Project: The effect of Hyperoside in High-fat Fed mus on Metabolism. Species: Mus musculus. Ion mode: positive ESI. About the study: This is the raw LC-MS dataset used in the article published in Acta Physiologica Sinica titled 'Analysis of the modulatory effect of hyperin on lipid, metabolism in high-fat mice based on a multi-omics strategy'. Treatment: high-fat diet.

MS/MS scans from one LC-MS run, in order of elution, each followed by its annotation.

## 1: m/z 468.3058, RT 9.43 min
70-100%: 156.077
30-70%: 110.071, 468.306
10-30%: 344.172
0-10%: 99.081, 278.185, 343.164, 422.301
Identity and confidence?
Ion C24H42N3O6+, likely [M+H]+ of C24H41N3O6; structure open. Likely class: Carboxylic acids and derivatives.
Peaks:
468.306 precursor
422.301 C23H40N3O4+ (loss of CH2O2)
156.077 C6H10N3O2+
110.071 C5H8N3+

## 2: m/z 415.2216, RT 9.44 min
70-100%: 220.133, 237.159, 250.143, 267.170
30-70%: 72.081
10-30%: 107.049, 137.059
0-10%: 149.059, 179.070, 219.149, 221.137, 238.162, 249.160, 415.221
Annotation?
Ion C23H31N2O5+, likely [M+H]+ of C23H30N2O5; structure open.
Peaks:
415.221 precursor
267.170 C14H23N2O3+
250.143 C14H20NO3+
237.159 C13H21N2O2+
220.133 C13H18NO2+
179.070 C10H11O3+
149.059 C9H9O2+
137.059 C8H9O2+
107.049 C7H7O+
72.081 C4H10N+
Ranked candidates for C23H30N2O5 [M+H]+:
COc1cc(CCC(=O)NCCCCNC(=O)CCc2ccc(O)cc2)ccc1O (in silico), p=20%
something else, p=80%

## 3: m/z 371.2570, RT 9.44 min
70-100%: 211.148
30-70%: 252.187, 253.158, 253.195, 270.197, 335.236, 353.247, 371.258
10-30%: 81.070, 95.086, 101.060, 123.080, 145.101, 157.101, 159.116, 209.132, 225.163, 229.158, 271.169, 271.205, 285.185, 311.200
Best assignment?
Ion formula C24H35O3+; adduct and structure open. Likely class: Steroids and steroid derivatives.
Peaks:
371.258 precursor
353.247 C24H33O2+ (loss of H2O)
335.236 C24H31O+ (loss of 2 H2O)
311.200 C21H27O2+ (loss of C3H8O)
285.185 C19H25O2+ (loss of C5H10O)
271.205 C19H27O+
271.169 C18H23O2+
270.197 C19H26O+•
253.195 C19H25+
253.158 C18H21O+
252.187 C19H24+•
229.158 C16H21O+
225.163 C17H21+
211.148 C16H19+
209.132 C16H17+
159.116 C12H15+
157.101 C12H13+
145.101 C11H13+
123.080 C8H11O+
101.060 C5H9O2+
95.086 C7H11+
81.070 C6H9+

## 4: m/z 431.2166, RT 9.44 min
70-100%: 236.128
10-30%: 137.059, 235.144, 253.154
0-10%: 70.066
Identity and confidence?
Ion C23H31N2O6+, likely [M+H]+ of C23H30N2O6; structure open. Likely class: Phenols.
Peaks:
253.154 C13H21N2O3+
236.128 C13H18NO3+
235.144 C13H19N2O2+
137.059 C8H9O2+
Ranked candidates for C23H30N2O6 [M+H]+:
COc1cc(CCC(=O)NCCCNC(=O)CCc2ccc(O)c(OC)c2)ccc1O (in silico), p=14%
something else, p=86%

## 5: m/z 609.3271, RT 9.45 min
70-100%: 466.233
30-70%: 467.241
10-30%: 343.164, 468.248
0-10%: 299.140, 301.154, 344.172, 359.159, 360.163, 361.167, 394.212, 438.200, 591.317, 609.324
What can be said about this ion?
Ion C33H45N4O7+, likely [M+H]+ of C33H44N4O7; structure open. Likely class: Tetrapyrroles and derivatives.
Peaks:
609.324 precursor
591.317 C33H43N4O6+ (loss of H2O)
468.248 C26H34N3O5+
467.241 C26H33N3O5+•
466.233 C26H32N3O5+
394.212 C23H28N3O3+
359.159 C19H23N2O5+
343.164 C19H23N2O4+

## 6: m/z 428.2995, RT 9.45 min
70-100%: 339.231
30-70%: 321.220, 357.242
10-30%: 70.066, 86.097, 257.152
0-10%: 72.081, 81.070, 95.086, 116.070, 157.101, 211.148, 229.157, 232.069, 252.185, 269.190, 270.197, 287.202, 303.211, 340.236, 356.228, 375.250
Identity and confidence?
Ion C23H42NO6+, likely [M+NH4]+ of C23H38O6; structure open. Likely class: Steroids and steroid derivatives.
Peaks:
357.242 C23H33O3+ (loss of H9NO3)
339.231 C23H31O2+ (loss of H11NO4)
211.148 C16H19+

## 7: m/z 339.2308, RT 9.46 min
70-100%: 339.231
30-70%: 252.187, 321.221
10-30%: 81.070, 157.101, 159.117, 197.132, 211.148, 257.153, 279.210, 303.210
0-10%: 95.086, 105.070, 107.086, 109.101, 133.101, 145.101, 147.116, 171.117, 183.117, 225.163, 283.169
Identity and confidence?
Ion formula C23H31O2+; adduct and structure open. Co-elutes with 6, which gives this ion as a fragment: possibly formed in the source.
Peaks:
339.231 precursor
321.221 C23H29O+ (loss of H2O)
303.210 C23H27+ (loss of 2 H2O)
283.169 C19H23O2+ (loss of C4H8)
279.210 C21H27+ (loss of C2H4O2)
257.153 C17H21O2+ (loss of C6H10)
252.187 C19H24+•
225.163 C17H21+
211.148 C16H19+
197.132 C15H17+
183.117 C14H15+
171.117 C13H15+
159.117 C12H15+
157.101 C12H13+
147.116 C11H15+
145.101 C11H13+
133.101 C10H13+
109.101 C8H13+
107.086 C8H11+
105.070 C8H9+
95.086 C7H11+
81.070 C6H9+

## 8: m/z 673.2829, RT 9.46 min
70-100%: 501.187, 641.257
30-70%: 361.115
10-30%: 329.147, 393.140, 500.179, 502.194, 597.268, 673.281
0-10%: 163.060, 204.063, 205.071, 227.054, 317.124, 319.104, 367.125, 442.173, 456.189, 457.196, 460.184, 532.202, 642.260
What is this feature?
Ion C34H42N4NaO9+, likely [M+Na]+ of C34H42N4O9; structure open.
Peaks:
673.281 precursor
641.257 C33H38N4NaO8+ (loss of CH4O)
597.268 C32H38N4NaO6+ (loss of C2H4O3)
502.194 C26H29N3NaO6+
500.179 C26H27N3NaO6+
457.196 C24H29N2O7+
456.189 C25H27N3NaO4+
393.140 C17H21N4O7+
329.147 C16H22N2NaO4+
319.104 C14H15N4O5+
204.063 C9H11NNaO3+

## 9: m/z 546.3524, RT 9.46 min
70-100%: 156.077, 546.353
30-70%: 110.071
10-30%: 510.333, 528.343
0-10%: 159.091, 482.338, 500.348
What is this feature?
Ion C30H48N3O6+, likely [M+H]+ of C30H47N3O6; structure open.
Peaks:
546.353 precursor
528.343 C30H46N3O5+ (loss of H2O)
510.333 C30H44N3O4+ (loss of 2 H2O)
156.077 C6H10N3O2+
110.071 C5H8N3+
Ranked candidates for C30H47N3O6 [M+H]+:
His-CA, CC(CCC(=O)NC(Cc1cnc[nH]1)C(=O)O)C1CCC2C3C(O)CC4CC(O)CCC4(C)C3CC(O)C12C, p=14%
His-bMCA, CC(CCC(=O)NC(Cc1cnc[nH]1)C(=O)O)C1CCC2C3C(O)C(O)C4CC(O)CCC4(C)C3CCC12C (in silico), p=8%
something else, p=78%

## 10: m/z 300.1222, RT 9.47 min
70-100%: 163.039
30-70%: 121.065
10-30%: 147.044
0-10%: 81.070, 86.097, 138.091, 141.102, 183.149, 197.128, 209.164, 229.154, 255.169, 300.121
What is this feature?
C17H17NO4, [M+H]+: n-trans-caffeoyltyramine or an isomer (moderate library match). O=C(C=Cc1ccc(O)c(O)c1)NCCc1ccc(O)cc1.
Peaks:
300.121 precursor
163.039 C9H7O3+
138.091 C8H12NO+
121.065 C8H9O+

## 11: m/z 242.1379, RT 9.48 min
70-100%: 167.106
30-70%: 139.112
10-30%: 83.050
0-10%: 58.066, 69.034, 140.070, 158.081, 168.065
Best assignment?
Ion formula C12H20NO4+; adduct and structure open.
Peaks:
167.106 C10H15O2+ (loss of C2H5NO2)
140.070 C7H10NO2+
139.112 C9H15O+
83.050 C5H7O+
69.034 C4H5O+

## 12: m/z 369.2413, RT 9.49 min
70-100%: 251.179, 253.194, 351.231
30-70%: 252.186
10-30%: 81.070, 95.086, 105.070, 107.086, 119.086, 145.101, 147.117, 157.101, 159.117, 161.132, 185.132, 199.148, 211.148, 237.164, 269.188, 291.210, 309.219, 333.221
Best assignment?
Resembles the [M+H-2H2O]+ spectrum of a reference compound (CC(C(O)CC(=O)O)C1CCC2C3C(O)CC4CC(O)CCC4(C)C3CCC12C, m/z 373.2737); the precursor differs by -H4. Ion formula C24H33O3+. Treat the relationship as a lead only.
Peaks:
351.231 C24H31O2+ (loss of H2O)
333.221 C24H29O+ (loss of 2 H2O)
291.210 C22H27+ (loss of C2H6O3)
253.194 C19H25+
252.186 C19H24+•
251.179 C19H23+
211.148 C16H19+
199.148 C15H19+
185.132 C14H17+
161.132 C12H17+
159.117 C12H15+
157.101 C12H13+
147.117 C11H15+
145.101 C11H13+
119.086 C9H11+
107.086 C8H11+
105.070 C8H9+
95.086 C7H11+
